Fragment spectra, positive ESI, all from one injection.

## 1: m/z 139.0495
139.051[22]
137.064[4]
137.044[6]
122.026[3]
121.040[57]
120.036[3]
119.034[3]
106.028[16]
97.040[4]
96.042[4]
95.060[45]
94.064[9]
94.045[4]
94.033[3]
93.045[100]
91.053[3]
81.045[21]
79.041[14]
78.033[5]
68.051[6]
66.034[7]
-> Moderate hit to Urocanic acid, O=C(O)C=Cc1c[nH]cn1; C6H6N2O2 as [M+H]+. The formula is firmer than the structure. Class: Azoles. tR 0.3 min.
Peak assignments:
  66.034 = C4H4N+ (loss of C2H3NO2)
  68.051 = C4H6N+ (loss of C2HNO2)
  93.045 = C5H5N2+ (loss of CH2O2)
  95.060 = C5H7N2+ (loss of CO2)
  97.040 = C4H5N2O+ (loss of C2H2O)
  121.040 = C6H5N2O+ (loss of H2O)

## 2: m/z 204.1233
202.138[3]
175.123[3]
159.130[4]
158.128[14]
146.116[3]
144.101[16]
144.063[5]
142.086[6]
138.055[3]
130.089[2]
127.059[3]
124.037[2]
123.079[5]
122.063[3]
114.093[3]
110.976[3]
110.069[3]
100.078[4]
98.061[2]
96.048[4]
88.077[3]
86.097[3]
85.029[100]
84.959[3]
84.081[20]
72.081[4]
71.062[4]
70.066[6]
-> Composition C9H18NO4+; not identified further. Estimated probability 1.00. tR 0.3 min.
Peak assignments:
  70.066 = C4H8N+
  72.081 = C4H10N+
  84.081 = C5H10N+
  85.029 = C4H5O2+
  123.079 = C8H11O+ (loss of CH7NO3)
  142.086 = C7H12NO2+ (loss of C2H6O2)
  144.101 = C7H14NO2+ (loss of C2H4O2)

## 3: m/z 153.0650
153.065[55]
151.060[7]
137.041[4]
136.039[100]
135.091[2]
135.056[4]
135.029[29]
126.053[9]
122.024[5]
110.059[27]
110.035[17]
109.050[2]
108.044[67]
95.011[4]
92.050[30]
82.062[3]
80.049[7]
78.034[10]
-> N1-Methyl-2-pyridone-5-carboxamide, Cn1cc(C(N)=O)ccc1=O; C7H8N2O2, [M+H]+. No standard was run. Likely class: Pyridines and derivatives. Estimated probability 0.95. tR 0.5 min.
Ranked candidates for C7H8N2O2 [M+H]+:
  N1-Methyl-2-pyridone-5-carboxamide, Cn1cc(C(N)=O)ccc1=O: 95%
  something else: 5%
Peak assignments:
  78.034 = C5H4N+ (loss of C2H5NO2)
  80.049 = C5H6N+ (loss of C2H3NO2)
  92.050 = C6H6N+ (loss of CH3NO2)
  108.044 = C6H6NO+ (loss of CH3NO)
  110.059 = C6H8NO+ (loss of HNCO)
  122.024 = C6H4NO2+ (loss of CH5N)
  135.056 = C7H7N2O+ (loss of H2O)
  136.039 = C7H6NO2+ (loss of NH3)

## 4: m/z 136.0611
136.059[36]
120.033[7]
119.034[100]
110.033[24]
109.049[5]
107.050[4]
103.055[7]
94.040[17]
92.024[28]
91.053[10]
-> Composition C5H6N5+; not identified further. Likely class: Imidazopyrimidines. Estimated probability 1.00. tR 0.5 min.
Peak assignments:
  92.024 = C4H2N3+ (loss of CH4N2)
  94.040 = C4H4N3+ (loss of CH2N2)
  119.034 = C5H3N4+ (loss of NH3)

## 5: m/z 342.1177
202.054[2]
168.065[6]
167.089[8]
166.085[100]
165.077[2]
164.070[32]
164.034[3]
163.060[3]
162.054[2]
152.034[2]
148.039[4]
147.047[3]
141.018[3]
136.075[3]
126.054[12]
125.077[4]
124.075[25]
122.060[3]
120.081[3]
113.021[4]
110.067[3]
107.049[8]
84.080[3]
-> C15H20NO8+; most likely C15H19NO8 as [M+H]+. No structure assigned. Likely class: Organooxygen compounds. Estimated probability 0.94. tR 0.5 min.
Peak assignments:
  107.049 = C7H7O+
  124.075 = C7H10NO+
  126.054 = C6H8NO2+
  164.070 = C9H10NO2+
  166.085 = C9H12NO2+
  168.065 = C8H10NO3+

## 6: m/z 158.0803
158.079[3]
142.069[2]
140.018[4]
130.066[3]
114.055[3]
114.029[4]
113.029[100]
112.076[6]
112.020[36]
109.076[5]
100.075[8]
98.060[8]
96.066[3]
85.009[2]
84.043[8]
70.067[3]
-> No annotation. tR 0.7 min.

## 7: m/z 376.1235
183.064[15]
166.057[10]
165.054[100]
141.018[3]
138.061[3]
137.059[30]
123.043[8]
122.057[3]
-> C15H22NO10+; most likely C15H18O10 as [M+NH4]+. No structure assigned. Likely class: Organooxygen compounds. Estimated probability 0.98. tR 0.8 min.
Ranked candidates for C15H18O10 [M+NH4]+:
  O=C(O)CCc1cc(O)cc(OC2OC(C(=O)O)C(O)C(O)C2O)c1: 8%
  O=C(CCc1cc(O)cc(O)c1)OC1OC(C(=O)O)C(O)C(O)C1O (in silico): 3%
  something else: 89%
Peak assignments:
  123.043 = C7H7O2+
  137.059 = C8H9O2+
  165.054 = C9H9O3+
  183.064 = C9H11O4+

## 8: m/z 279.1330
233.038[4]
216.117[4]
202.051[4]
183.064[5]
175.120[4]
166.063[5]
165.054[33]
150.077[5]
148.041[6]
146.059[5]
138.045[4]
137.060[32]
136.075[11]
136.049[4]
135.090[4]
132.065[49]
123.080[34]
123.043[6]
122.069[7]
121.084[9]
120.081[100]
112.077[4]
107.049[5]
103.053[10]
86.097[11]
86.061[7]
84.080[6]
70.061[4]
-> C14H19N2O4+; most likely C14H18N2O4 as [M+H]+. No structure assigned. Likely class: Carboxylic acids and derivatives. Estimated probability 0.94. tR 0.8 min.
Ranked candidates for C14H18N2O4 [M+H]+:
  NC(Cc1ccccc1)C(=O)N1CC(O)CC1C(=O)O: 8%
  prolyltyrosine, O=C(O)C(Cc1ccc(O)cc1)NC(=O)C1CCCN1: 5%
  something else: 87%
Peak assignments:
  84.080 = C5H10N+
  86.061 = C4H8NO+
  86.097 = C5H12N+
  103.053 = C8H7+
  107.049 = C7H7O+
  120.081 = C8H10N+
  123.043 = C7H7O2+
  123.080 = C8H11O+
  132.065 = C5H10NO3+
  136.075 = C8H10NO+
  137.060 = C8H9O2+
  146.059 = C9H8NO+
  150.077 = C5H12NO4+
  165.054 = C9H9O3+
  183.064 = C9H11O4+ (loss of C5H8N2)
  202.051 = C11H8NO3+ (loss of C3H11NO)

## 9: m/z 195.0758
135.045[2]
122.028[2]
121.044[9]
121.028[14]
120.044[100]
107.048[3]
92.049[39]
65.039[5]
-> Level 2: 4-Aminohippuric acid | C9H10N2O3 | [M+H]+ | Nc1ccc(C(=O)NCC(=O)O)cc1 A positional isomer or stereoisomer could give the same spectrum. Compound class: Benzenoids / Benzene and substituted derivatives. tR 0.9 min.
Peak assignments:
  65.039 = C5H5+
  92.049 = C6H6N+ (*c1ccc(N)cc1)
  120.044 = C7H6NO+ (*C(=O)c1ccc(N)cc1)

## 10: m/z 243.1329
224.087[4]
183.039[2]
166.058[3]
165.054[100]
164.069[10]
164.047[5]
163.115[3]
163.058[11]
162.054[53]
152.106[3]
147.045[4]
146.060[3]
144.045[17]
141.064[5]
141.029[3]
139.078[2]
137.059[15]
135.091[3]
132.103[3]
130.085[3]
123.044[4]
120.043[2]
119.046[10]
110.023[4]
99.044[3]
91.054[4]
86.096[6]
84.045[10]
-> Composition C11H19N2O4+; not identified further. Estimated probability 0.98. tR 0.9 min.
Peak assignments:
  84.045 = C4H6NO+
  86.096 = C5H12N+
  91.054 = C7H7+
  110.023 = C5H4NO2+
  137.059 = C8H9O2+
  144.045 = C9H6NO+ (loss of C2H13NO3)
  162.054 = C9H8NO2+ (loss of C2H11NO2)
  165.054 = C9H9O3+ (loss of C2H10N2O)

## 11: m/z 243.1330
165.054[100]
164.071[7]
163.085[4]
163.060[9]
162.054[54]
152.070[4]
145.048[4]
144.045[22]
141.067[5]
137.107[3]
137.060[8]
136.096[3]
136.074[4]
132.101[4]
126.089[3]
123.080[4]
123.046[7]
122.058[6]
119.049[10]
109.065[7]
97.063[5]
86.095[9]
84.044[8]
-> Composition C11H19N2O4+; not identified further. Estimated probability 0.98. tR 0.9 min.
Peak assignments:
  84.044 = C4H6NO+
  109.065 = C7H9O+
  119.049 = C8H7O+
  123.080 = C8H11O+
  136.074 = C8H10NO+
  137.060 = C8H9O2+
  141.067 = C6H9N2O2+
  144.045 = C9H6NO+ (loss of C2H13NO3)
  152.070 = C8H10NO2+ (loss of C3H9NO2)
  162.054 = C9H8NO2+ (loss of C2H11NO2)
  164.071 = C9H10NO2+ (loss of C2H9NO2)
  165.054 = C9H9O3+ (loss of C2H10N2O)

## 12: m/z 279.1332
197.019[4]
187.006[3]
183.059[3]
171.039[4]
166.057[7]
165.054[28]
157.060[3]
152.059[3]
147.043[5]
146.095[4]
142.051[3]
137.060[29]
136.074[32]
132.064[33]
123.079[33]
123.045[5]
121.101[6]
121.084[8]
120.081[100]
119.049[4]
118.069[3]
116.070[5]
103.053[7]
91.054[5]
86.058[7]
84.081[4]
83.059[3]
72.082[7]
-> C14H19N2O4+; most likely C14H18N2O4 as [M+H]+. No structure assigned. Likely class: Carboxylic acids and derivatives. Estimated probability 0.96. tR 0.9 min.
Ranked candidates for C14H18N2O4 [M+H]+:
  NC(Cc1ccccc1)C(=O)N1CC(O)CC1C(=O)O: 8%
  prolyltyrosine, O=C(O)C(Cc1ccc(O)cc1)NC(=O)C1CCCN1: 5%
  something else: 87%
Peak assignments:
  72.082 = C4H10N+
  91.054 = C7H7+
  103.053 = C8H7+
  116.070 = C5H10NO2+
  119.049 = C8H7O+
  120.081 = C8H10N+
  121.101 = C9H13+
  123.045 = C7H7O2+
  123.079 = C8H11O+
  132.064 = C5H10NO3+
  137.060 = C8H9O2+
  146.095 = C10H12N+
  147.043 = C9H7O2+
  165.054 = C9H9O3+

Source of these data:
Organism or sample type: Mus musculus
MS platform: maXis
Preparation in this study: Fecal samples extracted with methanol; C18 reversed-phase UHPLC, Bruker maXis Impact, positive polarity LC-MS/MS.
Extract: methanol
Material: feces
Method: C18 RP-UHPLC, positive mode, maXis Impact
Project: SEED Mouse Fecal
Keywords: mouse, fecal, SEED
